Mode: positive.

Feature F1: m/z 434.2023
70.065 (21), 71.049 (63, C4H7O+), 85.029 (100, C4H5O2+), 86.097 (19), 91.054 (13, C7H7+), 116.071 (41), 120.081 (89), 129.055 (59, C6H9O3+), 147.065 (17, C6H11O4+), 170.092 (14)
ID: Ion formula C19H32NO10+; adduct and structure open. (p = 1.00). RT = 2.4 min

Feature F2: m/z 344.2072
60.081 (25, C3H10N+), 85.029 (69, C4H5O2+), 86.097 (31, C5H12N+), 89.060 (41, C4H9O2+), 119.086 (55, C9H11+), 137.097 (34, C9H13O+), 147.081 (28, C10H11O+ (C7H19NO5 lost)), 165.091 (37, C10H13O2+ (C7H17NO4 lost)), 252.160 (32, C14H22NO3+ (C3H8O3 lost)), 344.207 (100, C17H30NO6+ (precursor))
ID: CAR 10:2;O2, C17H29NO6, [M+H]+; acylcarnitine by its class-specific fragments. RT = 2.8 min

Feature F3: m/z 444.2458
70.065 (80, C4H8N+), 71.069 (5), 126.055 (5, C6H8NO2+), 170.093 (21, C7H12N3O2+), 171.077 (6, C7H11N2O3+), 188.103 (5, C7H14N3O3+), 198.088 (15, C8H12N3O3+), 229.155 (100, C11H21N2O3+), 230.158 (9), 296.124 (4, C13H18N3O5+ (C6H16N2O2 lost))
ID: C19H34N5O7+; most likely C19H33N5O7 as [M+H]+. No structure assigned. Class: Polypeptides. (p = 0.97). RT = 1.9 min

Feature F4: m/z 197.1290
69.070 (26, C5H9+ (C5H8N2O2 lost)), 84.045 (100, C4H6NO+ (C6H11NO lost)), 86.097 (96, C5H12N+ (C5H5NO2 lost)), 87.100 (5), 125.003 (5), 129.066 (57, C5H9N2O2+ (C5H8 lost)), 158.003 (10), 169.134 (5, C9H17N2O+ (CO lost)), 174.985 (9), 197.129 (24, C10H17N2O2+ (precursor))
ID: Ion formula C10H17N2O2+; adduct and structure open. Class: Carboxylic acids and derivatives. Possibly formed in the source. (p = 0.93). RT = 2.2 min

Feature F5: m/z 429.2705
70.065 (100, C4H8N+), 72.081 (13, C4H10N+), 86.097 (19, C5H12N+), 90.977 (15), 217.119 (81, C9H17N2O4+), 229.155 (47, C11H21N2O3+), 230.158 (9), 286.971 (7), 287.275 (7), 317.906 (9)
ID: C20H37N4O6+; most likely C20H36N4O6 as [M+H]+. No structure assigned. (p = 0.95). RT = 2.0 min

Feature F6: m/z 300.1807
57.034 (10, C3H5O+), 85.029 (14, C4H5O2+), 89.060 (100, C4H9O2+), 116.071 (18, C5H10NO2+ (C10H16O3 lost)), 130.066 (13, C9H8N+ (C6H18O5 lost)), 133.086 (51, C6H13O3+ (C9H13NO2 lost)), 139.076 (21, C8H11O2+ (C7H15NO3 lost)), 283.175 (35), 284.102 (10), 300.181 (26, C15H26NO5+ (precursor))
ID: Ion formula C15H26NO5+; adduct and structure open. (p = 0.99). RT = 1.9 min

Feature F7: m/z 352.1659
76.076 (20), 85.028 (12), 120.081 (16, C8H10N+), 130.065 (37, C9H8N+), 132.081 (23, C9H10N+), 144.081 (42, C10H10N+), 159.092 (100, C10H11N2+ (C10H11NO3 lost)), 170.060 (24, C11H8NO+ (C9H14N2O2 lost)), 199.075 (12), 335.139 (44, C20H19N2O3+ (NH3 lost))
ID: [M+H]+ of C20H21N3O3. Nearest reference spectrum Trp-Phe, c1ccc(CC(NC(=O)C(N)Cc2c[nH]c3ccccc23)C(=O)O)cc1; the fit is partial, so an isomer is as likely. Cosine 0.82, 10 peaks. RT = 3.0 min

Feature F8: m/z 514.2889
70.065 (55, C4H8N+), 126.055 (4), 130.086 (5, C6H12NO2+), 187.108 (3), 195.113 (4, C10H15N2O2+), 215.139 (59, C10H19N2O3+), 216.143 (7), 300.156 (3), 312.192 (100, C15H26N3O4+), 313.195 (20)
ID: C23H40N5O8+; most likely C23H39N5O8 as [M+H]+. No structure assigned. (p = 0.97). RT = 2.0 min.
Chance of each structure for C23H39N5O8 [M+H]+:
  CC(C)C(NC(=O)C1CCCN1C(=O)C1CCCN1C(=O)C(NC(=O)C(N)C(C)O)C(C)O)C(=O)O (in silico) 22%
  something else 78%

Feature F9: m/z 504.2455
72.081 (37, C4H10N+), 102.055 (13, C4H8NO2+), 130.066 (23, C9H8N+), 143.118 (100, C7H15N2O+), 171.113 (62, C8H15N2O2+), 188.071 (31, C11H10NO2+), 205.097 (16, C11H13N2O2+), 270.124 (19, C15H16N3O2+), 300.156 (11, C13H22N3O5+), 316.129 (52, C16H18N3O4+ (C8H16N2O3 lost))
ID: C24H34N5O7+; most likely C24H33N5O7 as [M+H]+. No structure assigned. (p = 0.99). RT = 2.7 min.
Chance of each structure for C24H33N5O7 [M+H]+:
  CC(C)CC(NC(=O)CN)C(=O)NC(CCC(=O)O)C(=O)NC(Cc1c[nH]c2ccccc12)C(=O)O (in silico) 6%
  CCC(C)C(NC(=O)CN)C(=O)NC(CCC(=O)O)C(=O)NC(Cc1c[nH]c2ccccc12)C(=O)O (in silico) 4%
  something else 90%

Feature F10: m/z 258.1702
55.018 (4), 60.081 (5, C3H10N+ (C10H14O4 lost)), 85.029 (100, C4H5O2+ (C9H19NO2 lost)), 86.032 (3), 97.065 (12, C6H9O+ (C7H15NO3 lost)), 115.075 (3), 199.097 (23, C10H15O4+ (C3H9N lost)), 212.128 (6, C11H18NO3+ (C2H6O lost)), 216.951 (3), 258.170 (41, C13H24NO4+ (precursor))
ID: Fragments are those of a acylcarnitine. Mass fits CAR 6:1, C13H23NO4, as [M+H]+. Double-bond position and branching are not determined. RT = 2.3 min

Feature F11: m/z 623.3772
70.065 (88, C4H8N+), 86.097 (20, C5H12N+), 98.060 (39, C5H8NO+), 126.055 (51, C6H8NO2+), 167.118 (16, C9H15N2O+), 195.113 (23, C10H15N2O2+), 203.103 (76, C8H15N2O4+), 300.155 (76, C13H22N3O5+), 397.208 (100, C18H29N4O6+), 398.211 (25)
ID: C30H51N6O8+; most likely C30H50N6O8 as [M+H]+. No structure assigned. Class: Polypeptides. (p = 0.96). RT = 2.4 min

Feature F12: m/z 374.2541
60.081 (20, C3H10N+), 85.029 (37, C4H5O2+), 90.977 (14), 95.086 (19, C7H11+), 97.065 (16, C6H9O+), 107.086 (16, C8H11+), 109.101 (13, C8H13+), 135.117 (38, C10H15+), 153.128 (13, C10H17O+), 374.254 (100, C19H36NO6+ (precursor))
ID: acylcarnitine; CAR 12:1;O2; C19H35NO6; [M+H]+. RT = 3.1 min

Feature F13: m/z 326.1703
70.065 (18, C4H8N+), 72.081 (7, C4H10N+), 84.045 (4), 116.071 (100, C5H10NO2+), 117.074 (5), 183.113 (19, C9H15N2O2+ (C6H9NO3 lost))
ID: Ion formula C15H24N3O5+; adduct and structure open. (p = 0.97). RT = 2.3 min.
Chance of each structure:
  Glu-Val-Pro, CC(C)C(NC(=O)C(N)CCC(=O)O)C(=O)N1CCCC1C(=O)O as [M+H-H2O]+ 10%
  CC(C)C(NC(=O)C1CCC(=O)N1)C(=O)N1CCCC1C(=O)O as [M+H]+ (in silico) 7%
  something else 83%

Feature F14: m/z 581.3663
70.065 (66, C4H8N+), 86.097 (6, C5H12N+), 141.103 (16, C7H13N2O+), 157.134 (10, C8H17N2O+), 169.097 (22, C8H13N2O2+), 229.155 (100, C11H21N2O3+), 230.159 (11), 282.181 (10, C14H24N3O3+), 353.218 (6, C17H29N4O4+), 397.245 (10, C19H33N4O5+ (C9H16N2O2 lost))
ID: C28H49N6O7+; most likely C28H48N6O7 as [M+H]+. No structure assigned. Class: Polypeptides. (p = 0.99). RT = 2.8 min

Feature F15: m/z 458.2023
84.081 (4), 141.019 (7, C6H5O4+), 151.076 (100, C9H11O2+), 152.079 (14), 175.076 (4), 229.122 (5, C15H17O2+), 247.133 (38, C15H19O3+), 248.136 (6), 265.144 (27, C15H21O4+ (C6H11NO6 lost)), 266.147 (5)
ID: C21H32NO10+; most likely C21H28O10 as [M+NH4]+. No structure assigned. (p = 0.99). RT = 3.2 min.
Chance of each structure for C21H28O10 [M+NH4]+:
  gamma-CEHC glucuronide, Cc1c(OC2OC(C(=O)O)C(O)C(O)C2O)cc2c(c1C)OC(C)(CCC(=O)O)CC2 45%
  something else 55%

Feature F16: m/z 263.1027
70.029 (100, C3H4NO+ (C10H11NO3 lost)), 70.065 (7, C4H8N+ (C9H7NO4 lost)), 104.053 (9), 120.081 (13, C8H10N+ (C5H5NO4 lost)), 129.041 (7), 146.097 (9, C10H12N+ (C3H3NO4 lost)), 172.076 (32, C11H10NO+ (C2H5NO3 lost)), 189.103 (57, C11H13N2O+ (C2H2O3 lost)), 217.097 (39, C12H13N2O2+ (CH2O2 lost)), 245.092 (19, C13H13N2O3+ (H2O lost))
ID: C13H15N2O4+; most likely C13H14N2O4 as [M+H]+. No structure assigned. (p = 0.98). RT = 1.8 min.
Chance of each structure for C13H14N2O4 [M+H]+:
  O=C(O)CC1NC(=O)C(Cc2ccccc2)NC1=O 24%
  2-(3-amino-2,5-dioxopyrrolidin-1-yl)-3-phenylpropanoic acid, NC1CC(=O)N(C(Cc2ccccc2)C(=O)O)C1=O 4%
  6-amino-3-benzyl-1,4-oxazocane-2,5,8-trione, NC1CC(=O)OC(=O)C(Cc2ccccc2)NC1=O 4%
  5-benzyl-1-methyl-3,6-dioxopiperazine-2-carboxylic acid, CN1C(=O)C(Cc2ccccc2)NC(=O)C1C(=O)O 4%
  something else 64%

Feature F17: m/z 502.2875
70.065 (63, C4H8N+), 72.081 (35, C4H10N+), 84.045 (8, C4H6NO+), 84.081 (11, C5H10N+), 86.097 (40, C5H12N+), 129.102 (19, C6H13N2O+), 183.113 (17, C9H15N2O2+), 203.103 (100, C8H15N2O4+), 204.106 (9), 217.118 (9, C9H17N2O4+)
ID: C22H40N5O8+; most likely C22H39N5O8 as [M+H]+. No structure assigned. (p = 0.96). RT = 2.1 min

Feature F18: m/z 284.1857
60.081 (10, C3H10N+), 85.029 (100, C4H5O2+ (C11H21NO2 lost)), 89.060 (11), 91.890 (7), 95.086 (8, C7H11+ (C8H15NO4 lost)), 123.042 (6), 123.081 (8, C8H11O+ (C7H15NO3 lost)), 197.081 (8, C10H13O4+ (C5H13N lost)), 225.112 (9, C12H17O4+ (C3H9N lost)), 284.185 (41, C15H26NO4+ (precursor))
ID: CAR 8:2, C15H25NO4, [M+H]+; acylcarnitine by its class-specific fragments. The chain is known only by its carbons and double bonds. RT = 2.8 min

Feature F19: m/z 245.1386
109.065 (54, C7H9O+ (C5H12O4 lost)), 121.101 (55, C9H13+ (C3H8O5 lost)), 131.086 (47, C10H11+ (C2H10O5 lost)), 145.102 (79, C11H13+ (CH8O5 lost)), 163.112 (88, C11H15O+ (CH6O4 lost)), 169.086 (47, C9H13O3+ (C3H8O2 lost)), 173.096 (42, C12H13O+ (H8O4 lost)), 181.123 (47, C11H17O2+ (CH2O2 + H2O lost)), 191.107 (100, C12H15O2+ (3 H2O lost)), 209.118 (68, C12H17O3+ (2 H2O lost))
ID: Best formula C12H20O5 as [M+H]+; not identified further. RT = 3.0 min

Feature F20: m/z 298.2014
85.029 (100, C4H5O2+), 86.032 (5), 87.044 (5, C4H7O2+), 89.060 (14), 109.101 (11, C8H13+ (C8H15NO4 lost)), 133.086 (6), 137.096 (9, C9H13O+ (C7H15NO3 lost)), 239.128 (18, C13H19O4+ (C3H9N lost)), 283.175 (8), 298.201 (36, C16H28NO4+ (precursor))
ID: Level 3: CAR 9:2 | C16H27NO4 | [M+H]+. The chain is known only by its carbons and double bonds. RT = 3.2 min

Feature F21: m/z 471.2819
70.065 (7, C4H8N+), 86.097 (100, C5H12N+), 87.100 (5), 116.071 (13, C5H10NO2+), 120.081 (5, C8H10N+), 165.091 (22, C10H13O2+), 213.123 (3), 225.123 (18, C11H17N2O3+), 243.134 (12, C11H19N2O4+), 356.217 (4)
ID: C22H39N4O7+; most likely C22H38N4O7 as [M+H]+. No structure assigned. (p = 0.93). RT = 3.1 min

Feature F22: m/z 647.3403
70.065 (90, C4H8N+), 86.097 (18, C5H12N+), 120.081 (11, C8H10N+), 126.055 (10, C6H8NO2+), 185.093 (23, C8H13N2O3+), 193.083 (8, C6H13N2O5+), 261.160 (9, C15H21N2O2+), 290.135 (32, C11H20N3O6+), 387.187 (100, C16H27N4O7+), 388.192 (17)
ID: C31H47N6O9+; most likely C31H46N6O9 as [M+H]+. No structure assigned. (p = 0.97). RT = 2.7 min

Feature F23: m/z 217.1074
80.948 (17), 83.049 (15, C5H7O+ (C5H10O4 lost)), 89.060 (19, C4H9O2+ (C6H8O3 lost)), 101.060 (16, C5H9O2+ (C5H8O3 lost)), 111.044 (75, C6H7O2+ (C4H10O3 lost)), 129.055 (16, C6H9O3+ (C4H8O2 lost)), 155.070 (100, C8H11O3+ (C2H6O2 lost)), 173.081 (90, C8H13O4+ (C2H4O lost)), 176.973 (12), 217.107 (73, C10H17O5+ (precursor))
ID: Ion formula C10H17O5+; adduct and structure open. (p = 0.99). RT = 2.7 min

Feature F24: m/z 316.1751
60.081 (22, C3H10N+), 85.029 (100, C4H5O2+), 109.065 (20, C7H9O+), 116.071 (10, C5H10NO2+), 137.060 (21, C8H9O2+ (C7H17NO4 lost)), 152.032 (12), 155.070 (44, C8H11O3+ (C7H15NO3 lost)), 188.069 (21), 239.092 (11, C12H15O5+ (C3H11NO lost)), 316.175 (75, C15H26NO6+ (precursor))
ID: Lipid: CAR 8:2;O2 (C15H25NO6, [M+H]+). RT = 1.7 min

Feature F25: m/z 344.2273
70.065 (19), 85.029 (14, C4H5O2+), 86.097 (51), 89.060 (100, C4H9O2+), 116.071 (40), 120.081 (12), 133.086 (61, C6H13O3+), 169.086 (14, C9H13O3+ (C5H21NO5 lost)), 201.124 (16), 327.202 (27, C14H31O8+ (NH3 lost))
ID: Ion formula C14H34NO8+; adduct and structure open. Class: Organooxygen compounds. (p = 1.00). RT = 2.2 min

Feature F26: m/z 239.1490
73.029 (14, C3H5O2+ (C7H18O4 lost)), 84.960 (15), 89.060 (100, C4H9O2+ (C6H14O4 lost)), 91.892 (10), 133.086 (46, C6H13O3+ (C4H10O3 lost)), 193.890 (7), 195.124 (15, C8H19O5+ (C2H4O lost)), 213.159 (9), 216.950 (11), 239.148 (9, C10H23O6+ (precursor))
ID: C10H23O6+; most likely C10H22O6 as [M+H]+. No structure assigned. (p = 0.95). RT = 2.0 min.
Chance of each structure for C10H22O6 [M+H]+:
  pentaethylene glycol, OCCOCCOCCOCCOCCO 44%
  something else 56%

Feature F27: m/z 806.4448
70.065 (50, C4H8N+), 72.081 (14, C4H10N+), 86.097 (23, C5H12N+), 120.081 (27, C8H10N+), 203.103 (57, C8H15N2O4+), 219.149 (26, C13H19N2O+), 247.144 (38, C14H19N2O2+), 300.156 (100, C13H22N3O5+), 301.159 (18), 360.228 (12, C20H30N3O3+)
ID: C42H60N7O9+; most likely C42H59N7O9 as [M+H]+. No structure assigned. (p = 0.99). RT = 3.2 min

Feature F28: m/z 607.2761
84.045 (28, C4H6NO+), 86.097 (21, C5H12N+), 101.071 (74, C4H9N2O+), 120.066 (24, C4H10NO3+), 167.081 (11, C8H11N2O2+), 201.124 (100, C9H17N2O3+), 202.127 (9), 229.118 (29, C10H17N2O4+), 357.177 (35, C15H25N4O6+), 361.154 (14)
ID: C24H43N6O10S+; most likely C24H42N6O10S as [M+H]+. No structure assigned. (p = 0.99). RT = 2.2 min

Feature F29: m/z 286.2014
60.081 (11, C3H10N+), 85.029 (100, C4H5O2+), 86.032 (4), 97.101 (5, C7H13+ (C8H15NO4 lost)), 125.096 (2), 144.102 (3), 227.128 (11, C12H19O4+ (C3H9N lost)), 286.201 (47, C15H28NO4+ (precursor))
ID: Ion formula C15H28NO4+; adduct and structure open. (p = 1.00). RT = 3.1 min

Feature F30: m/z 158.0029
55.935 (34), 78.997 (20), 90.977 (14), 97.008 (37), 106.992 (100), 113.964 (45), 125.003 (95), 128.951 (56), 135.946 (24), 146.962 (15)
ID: No confident match or formula. RT = 2.8 min

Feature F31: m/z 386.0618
110.060 (34, C6H8NO+), 126.055 (65, C6H8NO2+), 138.055 (100, C7H8NO2+), 154.050 (20), 156.066 (49), 185.052 (46, C8H7F2N2O+), 202.017 (24), 264.183 (20), 297.163 (24), 386.062 (64, C15H14F2N3O5S+ (precursor))
ID: C15H14F2N3O5S+; most likely C15H13F2N3O5S as [M+H]+. No structure assigned. (p = 0.92). RT = 3.1 min.
Chance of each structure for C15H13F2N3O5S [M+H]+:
  COc1c(CS(=O)(=O)c2nc3ccc(OC(F)F)cc3[nH]2)[nH]ccc1=O (in silico) 18%
  something else 82%

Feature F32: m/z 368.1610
104.107 (2), 130.065 (5, C9H8N+), 136.076 (11, C8H10NO+), 145.029 (23, C9H5O2+), 159.092 (3), 177.055 (100, C10H9O3+ (C10H13N3O lost)), 178.058 (6), 188.071 (4, C11H10NO2+ (C9H12N2O2 lost))
ID: C20H22N3O4+; most likely C20H21N3O4 as [M+H]+. No structure assigned. (p = 0.87). RT = 2.6 min

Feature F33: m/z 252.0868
74.024 (14, C2H4NO2+ (C10H10O3 lost)), 87.044 (8), 88.039 (48, C3H6NO2+ (C9H8O3 lost)), 91.054 (87, C7H7+ benzyl/tropylium), 91.890 (4), 92.058 (4), 116.034 (17, C4H6NO3+ (C8H8O2 lost)), 134.045 (100, C4H8NO4+ (piece *NC(CC(=O)O)C(=O)O)), 135.049 (4), 234.076 (6, C12H12NO4+ (H2O lost))
ID: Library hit: Phenylacetylaspartic acid; C12H13NO5; [M+H]+; O=C(O)CC(NC(=O)Cc1ccccc1)C(=O)O. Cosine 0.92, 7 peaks. RT = 2.3 min

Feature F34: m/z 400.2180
57.034 (23, C3H5O+), 69.034 (17, C4H5O+), 73.029 (57, C3H5O2+), 85.029 (100, C4H5O2+), 86.097 (20), 97.029 (59, C5H5O2+), 115.039 (48, C5H7O3+), 127.039 (45, C6H7O3+), 145.050 (87, C6H9O4+), 163.060 (19, C6H11O5+)
ID: C16H34NO10+; most likely C16H30O10 as [M+NH4]+. No structure assigned. (p = 0.97). RT = 2.5 min.
Chance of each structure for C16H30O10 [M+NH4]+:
  CC(C)CCOC1OC(COC2OCC(O)C(O)C2O)C(O)C(O)C1O 10%
  CCCCCOC1OC(COC2OCC(O)C(O)C2O)C(O)C(O)C1O (in silico) 8%
  something else 82%

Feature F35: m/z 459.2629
69.070 (11, C5H9+), 70.065 (64, C4H8N+), 86.097 (26, C5H12N+), 89.060 (28), 104.053 (9, C4H10NS+), 111.117 (11, C8H15+), 172.116 (10, C9H18NS+), 215.139 (100, C10H19N2O3+), 216.143 (14), 217.137 (16, C10H21N2OS+)
ID: C21H39N4O5S+; most likely C21H38N4O5S as [M+H]+. No structure assigned. (p = 0.94). RT = 2.7 min.
Chance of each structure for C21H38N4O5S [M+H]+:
  CCC(C)C(NC(=O)C(N)CCSC)C(=O)N1CCCC1C(=O)NC(C(=O)O)C(C)C (in silico) 9%
  CSCCC(N)C(=O)NC(CC(C)C)C(=O)N1CCCC1C(=O)NC(C(=O)O)C(C)C (in silico) 3%
  something else 88%

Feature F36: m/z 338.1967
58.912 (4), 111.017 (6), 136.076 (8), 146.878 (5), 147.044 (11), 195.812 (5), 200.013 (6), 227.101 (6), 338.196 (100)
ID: No annotation. RT = 2.0 min

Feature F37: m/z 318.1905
60.081 (20, C3H10N+), 72.081 (20, C4H10N+), 85.028 (53, C4H5O2+), 90.091 (34, C4H12NO+), 157.086 (33, C8H13O3+ (C7H15NO3 lost)), 159.113 (25), 175.097 (41, C8H15O4+ (C7H13NO2 lost)), 185.060 (28), 272.139 (36), 318.191 (100, C15H28NO6+ (precursor))
ID: CAR 8:1;O2, C15H27NO6, [M+H]+; acylcarnitine by its class-specific fragments. RT = 2.3 min

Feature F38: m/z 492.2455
72.081 (25, C4H10N+), 74.060 (33, C3H8NO+), 86.097 (21, C5H12N+), 159.092 (25, C10H11N2+), 159.113 (100, C7H15N2O2+), 187.108 (58, C8H15N2O3+), 188.071 (66, C11H10NO2+), 205.098 (60, C11H13N2O2+), 288.156 (28, C12H22N3O5+), 306.145 (98, C15H20N3O4+ (C8H14N2O3 lost))
ID: C23H34N5O7+; most likely C23H33N5O7 as [M+H]+. No structure assigned. (p = 0.98). RT = 2.7 min.
Chance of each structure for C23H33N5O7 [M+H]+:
  CC(C)C(NC(=O)C(N)CO)C(=O)NC(C(=O)NC(Cc1c[nH]c2ccccc12)C(=O)O)C(C)O (in silico) 21%
  something else 79%

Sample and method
Organism or sample type: Homo sapiens
Instrument: Q Exactive
Preparation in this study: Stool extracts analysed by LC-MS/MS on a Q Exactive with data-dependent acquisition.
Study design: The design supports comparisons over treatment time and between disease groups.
Material: feces
Time: week 0
Clinical group: Crohn's disease
Project: Untargeted Metabolomics Samples UCSD
Keywords: untargeted metabolomics, LCMS
